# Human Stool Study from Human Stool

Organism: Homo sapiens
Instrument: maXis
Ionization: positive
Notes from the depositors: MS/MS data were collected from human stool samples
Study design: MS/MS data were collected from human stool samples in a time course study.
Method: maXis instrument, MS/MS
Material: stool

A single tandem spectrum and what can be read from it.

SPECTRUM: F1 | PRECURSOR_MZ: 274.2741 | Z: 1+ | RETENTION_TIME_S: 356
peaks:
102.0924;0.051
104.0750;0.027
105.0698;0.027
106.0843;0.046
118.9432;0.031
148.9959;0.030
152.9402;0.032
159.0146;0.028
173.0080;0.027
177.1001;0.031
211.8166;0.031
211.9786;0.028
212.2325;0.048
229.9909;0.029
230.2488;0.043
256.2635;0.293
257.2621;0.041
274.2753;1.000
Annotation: Ion formula C16H36NO2+; adduct and structure open.
Annotated peaks: 102.0924 C5H12NO+; 230.2488 C14H32NO+ (C2H4O lost); 256.2635 C16H34NO+ (H2O lost); 274.2753 precursor
Ranked candidates: Palmitic acid, CCCCCCCCCCCCCCCC(=O)O as [M+NH4]+ 0.19; Lauryldiethanolamine, CCCCCCCCCCCCN(CCO)CCO as [M+H]+ 0.03; something else 0.78
